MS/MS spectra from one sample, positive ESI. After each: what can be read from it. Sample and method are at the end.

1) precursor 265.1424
strong (>30%): 89.023 [C3H5O3+] 135.081 [C9H11O+] 187.112 [C13H15O+ (C2H6O3 lost)] 247.133 [C15H19O3+ (H2O lost)] 265.142 [C15H21O4+ precursor]
medium (5-30%): 57.070 [C4H9+] 81.070 [C6H9+] 93.070 [C7H9+] 95.049 [C6H7O+] 95.086 [C7H11+] 99.044 [C5H7O2+] 101.060 [C5H9O2+] 107.086 [C8H11+] 109.065 [C7H9O+] 109.101 [C8H13+] 123.081 137.096 [C9H13O+] 145.086 [C7H13O3+] 149.096 [C10H13O+] 165.091 [C10H13O2+] 183.102 [C10H15O3+ (C5H6O lost)] 205.123 [C13H17O2+ (C2H4O2 lost)]
Assignment: The ion is C15H21O4+. It comes off at 202 s.

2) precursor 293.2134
strong (>30%): 81.070 [C6H9+] 93.070 [C7H9+] 95.049 [C6H7O+] 95.086 [C7H11+] 107.086 [C8H11+] 109.101 [C8H13+] 123.080 149.096 [C10H13O+] 151.112 [C10H15O+] 163.112 [C11H15O+] 223.133 [C13H19O3+ (C5H10 lost)] 275.200 [C18H27O2+ (H2O lost)] 293.210 [C18H29O3+ precursor]
medium (5-30%): 67.055 [C5H7+] 99.080 [C6H11O+] 105.070 [C8H9+] 109.065 [C7H9O+] 119.086 [C9H11+] 121.101 127.112 [C8H15O+] 133.101 [C10H13+] 145.101 [C11H13+]
Assignment: The ion is C18H29O3+. It comes off at 202 s.

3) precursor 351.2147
strong (>30%): 351.215 [C20H31O5+ precursor]
medium (5-30%): 67.055 [C5H7+] 69.070 [C5H9+] 71.086 81.070 [C6H9+] 93.070 [C7H9+] 95.086 [C7H11+] 99.044 99.081 105.070 [C8H9+] 107.086 [C8H11+] 109.065 [C7H9O+] 109.101 [C8H13+] 119.086 [C9H11+] 121.101 123.081 125.096 133.101 [C10H13+] 137.060 [C8H9O2+] 147.117 [C11H15+] 209.079 333.205 [C20H29O4+ (H2O lost)]
Assignment: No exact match. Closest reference: FA 18:3;O2 ([M+H-H2O]+ 293.2111), shifted by +58.0055 (+C2H2O2). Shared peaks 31, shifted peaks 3. Ion formula C20H31O5+. Treat the relationship as a lead only. It comes off at 203 s.

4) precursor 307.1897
strong (>30%): 163.075 [C10H11O2+] 205.123 [C13H17O2+] 289.179 [C18H25O3+ (H2O lost)]
medium (5-30%): 57.070 [C4H9+] 67.055 [C5H7+] 79.054 [C6H7+] 81.070 [C6H9+] 85.065 [C5H9O+] 93.070 [C7H9+] 97.065 [C6H9O+] 107.086 [C8H11+] 109.101 [C8H13+] 125.096 135.081 [C9H11O+] 153.091 [C9H13O2+] 171.102 [C9H15O3+] 191.107 [C12H15O2+] 206.126 243.174 [C17H23O+ (CH2O2 + H2O lost)] 261.185 [C17H25O2+ (CH2O2 lost)] 290.183 307.188 [C18H27O4+ precursor]
Assignment: The ion is C18H27O4+. It comes off at 198 s.

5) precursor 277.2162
strong (>30%): 67.055 [C5H7+] 69.070 [C5H9+] 81.070 [C6H9+] 93.070 [C7H9+] 95.086 [C7H11+] 105.070 [C8H9+] 107.086 [C8H11+] 109.101 [C8H13+] 119.086 [C9H11+] 121.101 123.081 133.101 [C10H13+] 135.117 [C10H15+] 149.133 [C11H17+] 177.164 [C13H21+] 277.216 [C18H29O2+ precursor]
medium (5-30%): 79.054 [C6H7+] 83.086 [C6H11+] 99.080 [C6H11O+] 109.065 [C7H9O+] 145.101 [C11H13+] 147.117 [C11H15+]
Assignment: The ion is C18H29O2+. It comes off at 198 s.

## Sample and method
Source: Homo sapiens
MS platform: Q Exactive
Method: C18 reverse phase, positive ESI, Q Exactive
Time: day 3
Extract: ethanol-water (9:1)
Material: oral cavity swab
Keywords: SEED, untargeted metabolomics, fecal
